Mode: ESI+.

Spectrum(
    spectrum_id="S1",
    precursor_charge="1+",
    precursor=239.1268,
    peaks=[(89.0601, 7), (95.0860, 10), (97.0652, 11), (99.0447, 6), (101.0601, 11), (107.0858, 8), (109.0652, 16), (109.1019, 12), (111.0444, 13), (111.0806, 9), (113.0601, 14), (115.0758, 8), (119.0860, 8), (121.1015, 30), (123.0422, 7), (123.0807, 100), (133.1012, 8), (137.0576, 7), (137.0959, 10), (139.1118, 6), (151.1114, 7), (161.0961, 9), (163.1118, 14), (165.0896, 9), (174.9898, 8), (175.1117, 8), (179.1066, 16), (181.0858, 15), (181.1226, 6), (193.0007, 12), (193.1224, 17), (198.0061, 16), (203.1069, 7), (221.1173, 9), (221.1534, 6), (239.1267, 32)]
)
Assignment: Composition C13H19O4+; not identified further. Confidence 0.99. tR 7.7 min.
Peaks: 89.0601 C4H9O2+; 95.0860 C7H11+; 97.0652 C6H9O+; 99.0447 C5H7O2+; 101.0601 C5H9O2+; 107.0858 C8H11+; 109.0652 C7H9O+; 109.1019 C8H13+; 111.0444 C6H7O2+; 111.0806 C7H11O+; 113.0601 C6H9O2+; 115.0758 C6H11O2+; 119.0860 C9H11+; 133.1012 C10H13+; 139.1118 C9H15O+; 151.1114 C10H15O+ (loss of C3H4O3); 161.0961 C11H13O+ (loss of C2H6O3); 163.1118 C11H15O+ (loss of C2H4O3); 175.1117 C12H15O+ (loss of CH2O2 + H2O); 179.1066 C11H15O2+ (loss of C2H4O2); 181.0858 C10H13O3+ (loss of C3H6O); 181.1226 C11H17O2+ (loss of C2H2O2); 193.1224 C12H17O2+ (loss of CH2O2); 203.1069 C13H15O2+ (loss of 2 H2O); 221.1173 C13H17O3+ (loss of H2O); 239.1267 C13H19O4+ precursor

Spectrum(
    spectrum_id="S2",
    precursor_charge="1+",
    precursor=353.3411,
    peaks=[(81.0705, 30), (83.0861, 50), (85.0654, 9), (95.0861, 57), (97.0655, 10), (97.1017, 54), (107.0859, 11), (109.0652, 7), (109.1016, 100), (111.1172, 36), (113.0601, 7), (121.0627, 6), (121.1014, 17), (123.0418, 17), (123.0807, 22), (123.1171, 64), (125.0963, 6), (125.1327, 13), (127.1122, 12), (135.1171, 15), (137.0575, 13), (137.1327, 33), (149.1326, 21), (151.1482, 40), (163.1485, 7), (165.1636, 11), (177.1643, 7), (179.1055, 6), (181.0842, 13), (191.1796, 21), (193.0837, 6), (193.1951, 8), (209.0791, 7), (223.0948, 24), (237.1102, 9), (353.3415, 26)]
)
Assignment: C23H45O2+; most likely C23H44O2 as [M+H]+. No structure assigned. Confidence 0.83. tR 8.0 min.
Peaks: 81.0705 C6H9+; 83.0861 C6H11+; 85.0654 C5H9O+; 95.0861 C7H11+; 97.0655 C6H9O+; 97.1017 C7H13+; 107.0859 C8H11+; 109.0652 C7H9O+; 109.1016 C8H13+; 111.1172 C8H15+; 113.0601 C6H9O2+; 125.0963 C8H13O+; 125.1327 C9H17+; 127.1122 C8H15O+; 135.1171 C10H15+; 137.1327 C10H17+; 149.1326 C11H17+; 151.1482 C11H19+; 163.1485 C12H19+; 165.1636 C12H21+; 177.1643 C13H21+; 191.1796 C14H23+; 193.1951 C14H25+; 353.3415 C23H45O2+ precursor

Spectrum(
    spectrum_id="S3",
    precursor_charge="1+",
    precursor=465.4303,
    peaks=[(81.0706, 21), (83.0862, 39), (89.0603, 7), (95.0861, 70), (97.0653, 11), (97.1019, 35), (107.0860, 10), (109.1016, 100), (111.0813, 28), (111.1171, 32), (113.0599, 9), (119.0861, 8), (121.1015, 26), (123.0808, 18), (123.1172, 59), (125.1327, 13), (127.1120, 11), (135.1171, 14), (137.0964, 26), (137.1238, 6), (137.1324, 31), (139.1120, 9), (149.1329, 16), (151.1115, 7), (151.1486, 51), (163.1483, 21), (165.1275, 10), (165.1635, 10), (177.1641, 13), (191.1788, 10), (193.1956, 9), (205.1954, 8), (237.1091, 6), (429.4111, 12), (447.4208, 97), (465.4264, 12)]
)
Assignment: C30H57O3+; most likely C30H56O3 as [M+H]+. No structure assigned. Confidence 0.73. tR 8.7 min.
Peaks: 81.0706 C6H9+; 83.0862 C6H11+; 95.0861 C7H11+; 97.0653 C6H9O+; 97.1019 C7H13+; 107.0860 C8H11+; 109.1016 C8H13+; 111.0813 C7H11O+; 111.1171 C8H15+; 113.0599 C6H9O2+; 119.0861 C9H11+; 125.1327 C9H17+; 127.1120 C8H15O+; 135.1171 C10H15+; 137.1324 C10H17+; 139.1120 C9H15O+; 149.1329 C11H17+; 151.1115 C10H15O+; 151.1486 C11H19+; 163.1483 C12H19+; 165.1275 C11H17O+; 165.1635 C12H21+; 177.1641 C13H21+; 193.1956 C14H25+; 205.1954 C15H25+; 429.4111 C30H53O+ (loss of 2 H2O); 447.4208 C30H55O2+ (loss of H2O); 465.4264 C30H57O3+ precursor

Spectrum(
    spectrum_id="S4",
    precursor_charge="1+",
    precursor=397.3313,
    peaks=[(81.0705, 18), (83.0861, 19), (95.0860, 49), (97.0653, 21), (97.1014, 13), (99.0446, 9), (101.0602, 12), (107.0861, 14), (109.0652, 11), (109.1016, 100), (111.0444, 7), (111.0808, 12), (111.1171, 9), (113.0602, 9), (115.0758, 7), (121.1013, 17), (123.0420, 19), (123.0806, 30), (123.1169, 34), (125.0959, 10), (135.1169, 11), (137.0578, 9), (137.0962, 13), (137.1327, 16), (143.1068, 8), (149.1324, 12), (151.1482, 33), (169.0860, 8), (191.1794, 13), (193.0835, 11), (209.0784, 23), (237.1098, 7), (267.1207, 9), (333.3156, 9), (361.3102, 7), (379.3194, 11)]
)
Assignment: C24H45O4+; most likely C24H44O4 as [M+H]+. No structure assigned. Confidence 0.79. tR 7.1 min.
Peaks: 81.0705 C6H9+; 83.0861 C6H11+; 95.0860 C7H11+; 97.0653 C6H9O+; 97.1014 C7H13+; 99.0446 C5H7O2+; 101.0602 C5H9O2+; 107.0861 C8H11+; 109.0652 C7H9O+; 109.1016 C8H13+; 111.0444 C6H7O2+; 111.0808 C7H11O+; 111.1171 C8H15+; 113.0602 C6H9O2+; 115.0758 C6H11O2+; 125.0959 C8H13O+; 135.1169 C10H15+; 137.1327 C10H17+; 143.1068 C8H15O2+; 149.1324 C11H17+; 151.1482 C11H19+; 169.0860 C9H13O3+; 191.1794 C14H23+; 333.3156 C23H41O+ (loss of CH2O2 + H2O); 361.3102 C24H41O2+ (loss of 2 H2O)

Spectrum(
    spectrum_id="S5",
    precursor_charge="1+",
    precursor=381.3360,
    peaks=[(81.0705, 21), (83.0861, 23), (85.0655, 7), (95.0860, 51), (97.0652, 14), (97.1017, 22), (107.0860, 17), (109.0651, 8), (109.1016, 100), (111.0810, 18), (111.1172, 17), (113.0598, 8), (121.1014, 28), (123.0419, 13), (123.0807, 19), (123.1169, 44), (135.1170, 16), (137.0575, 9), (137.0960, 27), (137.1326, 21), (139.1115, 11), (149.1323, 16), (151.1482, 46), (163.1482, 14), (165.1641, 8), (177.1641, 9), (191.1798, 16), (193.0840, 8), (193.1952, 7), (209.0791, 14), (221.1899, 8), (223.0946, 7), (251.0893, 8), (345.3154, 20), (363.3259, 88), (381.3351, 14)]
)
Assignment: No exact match. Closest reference: FA 22:1 ([M+H]+ 339.3258), shifted by +42.0106 (+C2H2O). Formula C24H44O3, [M+H]+. Treat the relationship as a lead only. tR 7.7 min.
Peaks: 81.0705 C6H9+; 83.0861 C6H11+; 85.0655 C5H9O+; 95.0860 C7H11+; 97.0652 C6H9O+; 97.1017 C7H13+; 107.0860 C8H11+; 109.0651 C7H9O+; 109.1016 C8H13+; 111.0810 C7H11O+; 111.1172 C8H15+; 113.0598 C6H9O2+; 135.1170 C10H15+; 137.1326 C10H17+; 139.1115 C9H15O+; 149.1323 C11H17+; 151.1482 C11H19+; 163.1482 C12H19+; 165.1641 C12H21+; 177.1641 C13H21+; 191.1798 C14H23+; 221.1899 C15H25O+; 345.3154 C24H41O+ (loss of 2 H2O); 363.3259 C24H43O2+ (loss of H2O); 381.3351 C24H45O3+ precursor

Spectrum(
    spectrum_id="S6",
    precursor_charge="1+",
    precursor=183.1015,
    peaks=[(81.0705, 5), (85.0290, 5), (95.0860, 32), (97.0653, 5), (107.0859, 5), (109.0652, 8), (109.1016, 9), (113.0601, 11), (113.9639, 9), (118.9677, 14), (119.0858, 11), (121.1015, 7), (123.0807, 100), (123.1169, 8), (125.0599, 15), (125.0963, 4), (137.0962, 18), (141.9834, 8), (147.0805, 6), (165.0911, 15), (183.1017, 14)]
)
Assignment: C10H15O3+; most likely C10H14O3 as [M+H]+. No structure assigned. Confidence 0.84. tR 7.3 min.
Peaks: 81.0705 C6H9+; 85.0290 C4H5O2+ (loss of C6H10O); 95.0860 C7H11+ (loss of C3H4O3); 97.0653 C6H9O+ (loss of C4H6O2); 107.0859 C8H11+ (loss of C2H4O3); 109.0652 C7H9O+ (loss of C3H6O2); 109.1016 C8H13+ (loss of C2H2O3); 113.0601 C6H9O2+ (loss of C4H6O); 119.0858 C9H11+ (loss of CH2O2 + H2O); 125.0599 C7H9O2+ (loss of C3H6O); 125.0963 C8H13O+ (loss of C2H2O2); 147.0805 C10H11O+ (loss of 2 H2O); 165.0911 C10H13O2+ (loss of H2O); 183.1017 C10H15O3+ precursor

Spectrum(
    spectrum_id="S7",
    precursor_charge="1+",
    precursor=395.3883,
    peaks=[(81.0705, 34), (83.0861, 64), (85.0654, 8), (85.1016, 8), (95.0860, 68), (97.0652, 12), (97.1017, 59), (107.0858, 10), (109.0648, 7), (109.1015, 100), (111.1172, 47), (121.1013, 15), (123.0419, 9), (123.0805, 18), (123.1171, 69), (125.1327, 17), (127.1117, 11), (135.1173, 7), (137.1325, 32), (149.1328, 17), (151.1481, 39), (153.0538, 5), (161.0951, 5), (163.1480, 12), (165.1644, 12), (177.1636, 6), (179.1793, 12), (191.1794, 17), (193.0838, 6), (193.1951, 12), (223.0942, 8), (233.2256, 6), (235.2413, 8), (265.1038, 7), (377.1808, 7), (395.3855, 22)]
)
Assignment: C26H51O2+; most likely C26H50O2 as [M+H]+. No structure assigned. Confidence 0.73. tR 8.6 min.
Peaks: 81.0705 C6H9+; 83.0861 C6H11+; 85.0654 C5H9O+; 85.1016 C6H13+; 95.0860 C7H11+; 97.0652 C6H9O+; 97.1017 C7H13+; 107.0858 C8H11+; 109.0648 C7H9O+; 109.1015 C8H13+; 111.1172 C8H15+; 125.1327 C9H17+; 127.1117 C8H15O+; 135.1173 C10H15+; 137.1325 C10H17+; 149.1328 C11H17+; 151.1481 C11H19+; 163.1480 C12H19+; 165.1644 C12H21+; 177.1636 C13H21+; 179.1793 C13H23+; 191.1794 C14H23+; 193.1951 C14H25+; 395.3855 C26H51O2+ precursor

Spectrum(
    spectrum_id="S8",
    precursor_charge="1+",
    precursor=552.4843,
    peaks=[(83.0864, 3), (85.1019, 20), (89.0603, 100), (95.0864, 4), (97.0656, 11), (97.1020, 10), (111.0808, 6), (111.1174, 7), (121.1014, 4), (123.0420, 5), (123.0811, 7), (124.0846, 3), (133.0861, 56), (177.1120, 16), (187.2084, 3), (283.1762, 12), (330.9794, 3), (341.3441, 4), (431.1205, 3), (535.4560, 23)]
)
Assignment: C30H66NO7+; most likely C30H62O7 as [M+NH4]+. No structure assigned. Confidence 0.94. tR 8.6 min.
Possible structures for C30H62O7 [M+NH4]+ (probability): CCCCCCCCCCCCCCCCCCOCCOCCOCCOCCOCCOCCO 0.37; none of these 0.63
Peaks: 85.1019 C6H13+; 95.0864 C7H11+; 97.0656 C6H9O+; 97.1020 C7H13+; 111.0808 C7H11O+; 111.1174 C8H15+; 283.1762 C12H27O7+

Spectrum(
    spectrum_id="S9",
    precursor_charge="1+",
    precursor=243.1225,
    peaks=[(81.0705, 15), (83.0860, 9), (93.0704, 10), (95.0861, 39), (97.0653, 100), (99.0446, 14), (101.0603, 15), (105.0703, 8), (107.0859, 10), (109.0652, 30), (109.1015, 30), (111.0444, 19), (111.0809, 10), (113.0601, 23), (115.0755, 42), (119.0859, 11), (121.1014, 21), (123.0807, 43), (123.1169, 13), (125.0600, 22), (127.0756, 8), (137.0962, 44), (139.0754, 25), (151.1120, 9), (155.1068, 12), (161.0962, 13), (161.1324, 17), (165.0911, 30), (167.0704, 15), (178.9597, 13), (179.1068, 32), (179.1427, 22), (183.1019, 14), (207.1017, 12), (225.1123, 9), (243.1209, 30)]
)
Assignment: Composition C12H19O5+; not identified further. Confidence 0.99. tR 6.9 min.
Peaks: 81.0705 C6H9+; 83.0860 C6H11+; 93.0704 C7H9+; 95.0861 C7H11+; 97.0653 C6H9O+; 99.0446 C5H7O2+; 101.0603 C5H9O2+; 105.0703 C8H9+; 107.0859 C8H11+; 109.0652 C7H9O+; 109.1015 C8H13+; 111.0444 C6H7O2+; 111.0809 C7H11O+; 113.0601 C6H9O2+; 115.0755 C6H11O2+; 119.0859 C9H11+; 125.0600 C7H9O2+; 127.0756 C7H11O2+; 139.0754 C8H11O2+; 151.1120 C10H15O+ (loss of C2H4O4); 155.1068 C9H15O2+ (loss of C3H4O3); 161.0962 C11H13O+ (loss of CH6O4); 165.0911 C10H13O2+ (loss of C2H6O3); 167.0704 C9H11O3+ (loss of C3H8O2); 179.1068 C11H15O2+ (loss of CH2O2 + H2O); 183.1019 C10H15O3+ (loss of C2H4O2); 207.1017 C12H15O3+ (loss of 2 H2O); 225.1123 C12H17O4+ (loss of H2O); 243.1209 C12H19O5+ precursor

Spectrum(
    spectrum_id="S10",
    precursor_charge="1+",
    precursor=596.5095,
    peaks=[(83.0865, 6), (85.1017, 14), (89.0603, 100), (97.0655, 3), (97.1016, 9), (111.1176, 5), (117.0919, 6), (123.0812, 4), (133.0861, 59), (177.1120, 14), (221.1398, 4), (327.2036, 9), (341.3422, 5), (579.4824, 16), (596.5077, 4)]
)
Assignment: C32H70NO8+; most likely C32H66O8 as [M+NH4]+. No structure assigned. Class: Organooxygen compounds. Confidence 0.95. tR 8.5 min.
Possible structures for C32H66O8 [M+NH4]+ (probability): CCCCCCCCCCCCCCCCCCOCCOCCOCCOCCOCCOCCOCCO 0.51; none of these 0.49
Peaks: 83.0865 C6H11+; 85.1017 C6H13+; 97.1016 C7H13+; 111.1176 C8H15+; 117.0919 C6H13O2+; 327.2036 C14H31O8+; 596.5077 C32H70NO8+ precursor

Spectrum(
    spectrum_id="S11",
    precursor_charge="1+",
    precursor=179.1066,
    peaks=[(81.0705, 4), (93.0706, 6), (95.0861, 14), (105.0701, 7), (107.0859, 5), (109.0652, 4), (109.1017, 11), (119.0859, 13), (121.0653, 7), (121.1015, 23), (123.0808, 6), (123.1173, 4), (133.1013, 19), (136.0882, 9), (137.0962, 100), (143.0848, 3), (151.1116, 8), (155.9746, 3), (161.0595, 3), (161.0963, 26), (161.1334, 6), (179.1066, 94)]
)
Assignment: Composition C11H15O2+; not identified further. Class: Organooxygen compounds. Confidence 1.00. tR 7.8 min.
Peaks: 93.0706 C7H9+ (loss of C4H6O2); 95.0861 C7H11+ (loss of C4H4O2); 105.0701 C8H9+ (loss of C3H6O2); 107.0859 C8H11+ (loss of C3H4O2); 109.0652 C7H9O+ (loss of C4H6O); 109.1017 C8H13+ (loss of C3H2O2); 119.0859 C9H11+ (loss of C2H4O2); 121.0653 C8H9O+ (loss of C3H6O); 133.1013 C10H13+ (loss of CH2O2); 151.1116 C10H15O+ (loss of CO); 161.0963 C11H13O+ (loss of H2O); 179.1066 C11H15O2+ precursor

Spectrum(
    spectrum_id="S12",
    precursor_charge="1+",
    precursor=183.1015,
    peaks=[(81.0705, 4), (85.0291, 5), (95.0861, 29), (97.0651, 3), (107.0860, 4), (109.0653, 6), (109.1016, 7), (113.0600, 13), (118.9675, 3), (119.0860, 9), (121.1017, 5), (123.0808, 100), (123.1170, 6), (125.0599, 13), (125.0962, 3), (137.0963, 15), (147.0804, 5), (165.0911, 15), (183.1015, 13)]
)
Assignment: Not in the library, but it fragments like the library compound (COc1ccc(OC)c(CCN)c1) offset by +0.9840 = +O -HN. That gives C10H14O3 ([M+H]+). The scaffold is a hypothesis. tR 8.4 min.
Peaks: 81.0705 C6H9+; 95.0861 C7H11+ (loss of C3H4O3); 97.0651 C6H9O+ (loss of C4H6O2); 107.0860 C8H11+ (loss of C2H4O3); 109.0653 C7H9O+ (loss of C3H6O2); 109.1016 C8H13+ (loss of C2H2O3); 113.0600 C6H9O2+ (loss of C4H6O); 119.0860 C9H11+ (loss of CH2O2 + H2O); 125.0599 C7H9O2+ (loss of C3H6O); 125.0962 C8H13O+ (loss of C2H2O2); 147.0804 C10H11O+ (loss of 2 H2O); 165.0911 C10H13O2+ (loss of H2O); 183.1015 C10H15O3+ precursor

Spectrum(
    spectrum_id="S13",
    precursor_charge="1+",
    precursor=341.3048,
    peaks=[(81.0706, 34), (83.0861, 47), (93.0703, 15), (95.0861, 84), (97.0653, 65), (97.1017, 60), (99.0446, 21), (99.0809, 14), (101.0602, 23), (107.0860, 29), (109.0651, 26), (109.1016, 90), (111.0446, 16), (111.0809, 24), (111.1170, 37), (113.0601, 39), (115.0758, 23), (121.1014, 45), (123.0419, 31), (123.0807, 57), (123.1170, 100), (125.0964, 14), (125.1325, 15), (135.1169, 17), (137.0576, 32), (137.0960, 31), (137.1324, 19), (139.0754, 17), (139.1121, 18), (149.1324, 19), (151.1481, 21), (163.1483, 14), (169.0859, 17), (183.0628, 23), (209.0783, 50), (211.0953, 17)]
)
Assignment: C21H41O3+; most likely C21H40O3 as [M+H]+. No structure assigned. Confidence 0.91. tR 7.2 min.
Peaks: 81.0706 C6H9+; 83.0861 C6H11+; 93.0703 C7H9+; 95.0861 C7H11+; 97.0653 C6H9O+; 97.1017 C7H13+; 99.0446 C5H7O2+; 99.0809 C6H11O+; 101.0602 C5H9O2+; 107.0860 C8H11+; 109.0651 C7H9O+; 109.1016 C8H13+; 111.0446 C6H7O2+; 111.0809 C7H11O+; 111.1170 C8H15+; 113.0601 C6H9O2+; 115.0758 C6H11O2+; 125.0964 C8H13O+; 125.1325 C9H17+; 135.1169 C10H15+; 137.1324 C10H17+; 139.0754 C8H11O2+; 139.1121 C9H15O+; 149.1324 C11H17+; 151.1481 C11H19+; 163.1483 C12H19+

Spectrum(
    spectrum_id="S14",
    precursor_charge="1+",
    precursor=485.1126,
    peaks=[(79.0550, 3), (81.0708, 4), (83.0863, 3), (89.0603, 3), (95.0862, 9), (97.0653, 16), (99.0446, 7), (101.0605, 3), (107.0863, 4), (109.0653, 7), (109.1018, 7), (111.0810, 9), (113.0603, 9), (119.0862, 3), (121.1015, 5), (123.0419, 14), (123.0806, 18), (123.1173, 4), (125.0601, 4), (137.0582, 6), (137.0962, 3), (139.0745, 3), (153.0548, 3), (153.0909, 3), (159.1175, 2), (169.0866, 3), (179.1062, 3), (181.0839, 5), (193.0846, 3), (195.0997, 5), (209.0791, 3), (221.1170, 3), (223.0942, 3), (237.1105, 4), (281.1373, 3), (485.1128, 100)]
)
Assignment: Composition C23H21F3N2NaO3S+; not identified further. Another ion of the same compound would help confirm this. Confidence 0.94. tR 7.4 min.
Peaks: 81.0708 C6H9+; 83.0863 C6H11+; 95.0862 C7H11+; 97.0653 C6H9O+; 99.0446 C5H7O2+; 101.0605 C5H9O2+; 109.0653 C7H9O+; 109.1018 C8H13+; 111.0810 C7H11O+; 113.0603 C6H9O2+; 125.0601 C7H9O2+; 153.0909 C9H13O2+; 159.1175 C12H15+; 209.0791 C9H12F3O2+; 237.1105 C11H16F3O2+; 281.1373 C19H21S+; 485.1128 C23H21F3N2NaO3S+ precursor

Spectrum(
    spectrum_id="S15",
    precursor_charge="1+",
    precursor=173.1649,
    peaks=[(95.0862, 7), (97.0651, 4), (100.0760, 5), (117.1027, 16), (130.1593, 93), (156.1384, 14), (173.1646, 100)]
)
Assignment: C9H21N2O+; most likely C9H20N2O as [M+H]+. No structure assigned. Class: Organic carbonic acids and derivatives. Confidence 0.98. tR 8.6 min.
Possible structures for C9H20N2O [M+H]+ (probability): 1,1-dibutylurea, CCCCN(CCCC)C(N)=O 0.46; none of these 0.54
Peaks: 95.0862 C7H11+ (loss of C2H10N2O); 100.0760 C5H10NO+ (loss of C4H11N); 117.1027 C5H13N2O+ (loss of C4H8); 130.1593 C8H20N+ (loss of HNCO); 156.1384 C9H18NO+ (loss of NH3); 173.1646 C9H21N2O+ precursor

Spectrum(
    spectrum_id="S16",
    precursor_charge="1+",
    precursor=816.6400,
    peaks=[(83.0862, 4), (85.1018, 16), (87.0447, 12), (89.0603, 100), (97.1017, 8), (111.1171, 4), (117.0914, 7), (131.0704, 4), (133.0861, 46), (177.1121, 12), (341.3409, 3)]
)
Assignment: C42H90NO13+; most likely C42H86O13 as [M+NH4]+. No structure assigned. Class: Organooxygen compounds. Confidence 0.96. tR 8.4 min.
Possible structures for C42H86O13 [M+NH4]+ (probability): CCCCCCCCCCCCCCCCCCOCCOCCOCCOCCOCCOCCOCCOCCOCCOCCOCCOCCO 0.30; none of these 0.70
Peaks: 85.1018 C6H13+; 87.0447 C4H7O2+; 89.0603 C4H9O2+; 97.1017 C7H13+; 117.0914 C6H13O2+; 133.0861 C6H13O3+; 177.1121 C8H17O4+

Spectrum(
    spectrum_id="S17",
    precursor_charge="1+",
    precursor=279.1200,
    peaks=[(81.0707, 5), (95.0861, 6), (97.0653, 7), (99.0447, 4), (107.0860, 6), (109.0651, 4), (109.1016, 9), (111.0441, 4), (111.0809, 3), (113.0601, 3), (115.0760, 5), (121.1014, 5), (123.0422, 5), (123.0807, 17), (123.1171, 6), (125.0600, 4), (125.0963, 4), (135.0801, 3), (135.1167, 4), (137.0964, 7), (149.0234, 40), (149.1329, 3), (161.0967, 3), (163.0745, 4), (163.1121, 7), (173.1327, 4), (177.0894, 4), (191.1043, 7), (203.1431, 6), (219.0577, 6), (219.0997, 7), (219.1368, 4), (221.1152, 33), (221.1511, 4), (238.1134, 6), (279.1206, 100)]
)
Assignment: Composition C13H20NaO5+; not identified further. Another ion of the same compound would help confirm this. Confidence 0.98. tR 7.8 min.
Peaks: 81.0707 C6H9+; 95.0861 C7H11+; 97.0653 C6H9O+; 99.0447 C5H7O2+; 107.0860 C8H11+; 109.0651 C7H9O+; 109.1016 C8H13+; 111.0441 C6H7O2+; 111.0809 C7H11O+; 113.0601 C6H9O2+; 115.0760 C6H11O2+; 125.0600 C7H9O2+; 125.0963 C8H13O+; 135.0801 C9H11O+; 135.1167 C10H15+; 149.0234 C8H5O3+; 149.1329 C11H17+; 161.0967 C11H13O+; 163.0745 C8H12NaO2+; 163.1121 C11H15O+; 177.0894 C9H14NaO2+; 191.1043 C10H16NaO2+ (loss of C3H4O3); 219.0997 C11H16NaO3+ (loss of C2H4O2); 221.1152 C11H18NaO3+ (loss of C2H2O2); 279.1206 C13H20NaO5+ precursor

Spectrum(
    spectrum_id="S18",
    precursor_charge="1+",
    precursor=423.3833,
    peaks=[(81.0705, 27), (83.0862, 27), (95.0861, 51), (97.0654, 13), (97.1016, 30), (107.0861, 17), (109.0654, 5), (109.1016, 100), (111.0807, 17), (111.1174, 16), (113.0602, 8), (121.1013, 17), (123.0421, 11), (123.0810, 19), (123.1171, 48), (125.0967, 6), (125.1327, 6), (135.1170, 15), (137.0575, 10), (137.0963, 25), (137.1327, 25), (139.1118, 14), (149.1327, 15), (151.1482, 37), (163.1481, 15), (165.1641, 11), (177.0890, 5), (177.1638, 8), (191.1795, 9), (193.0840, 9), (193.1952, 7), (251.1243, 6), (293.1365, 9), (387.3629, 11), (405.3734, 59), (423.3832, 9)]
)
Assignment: C27H51O3+; most likely C27H50O3 as [M+H]+. No structure assigned. Confidence 0.74. tR 8.2 min.
Peaks: 81.0705 C6H9+; 83.0862 C6H11+; 95.0861 C7H11+; 97.0654 C6H9O+; 97.1016 C7H13+; 107.0861 C8H11+; 109.0654 C7H9O+; 109.1016 C8H13+; 111.0807 C7H11O+; 111.1174 C8H15+; 113.0602 C6H9O2+; 125.0967 C8H13O+; 125.1327 C9H17+; 135.1170 C10H15+; 137.1327 C10H17+; 139.1118 C9H15O+; 149.1327 C11H17+; 151.1482 C11H19+; 163.1481 C12H19+; 165.1641 C12H21+; 177.1638 C13H21+; 191.1795 C14H23+; 193.1952 C14H25+; 387.3629 C27H47O+ (loss of 2 H2O); 405.3734 C27H49O2+ (loss of H2O); 423.3832 C27H51O3+ precursor

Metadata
MS platform: Q Exactive
Method: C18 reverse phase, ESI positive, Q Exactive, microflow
Run type: blank
Data set: 09182020 Mouse diet study microflow
Accession: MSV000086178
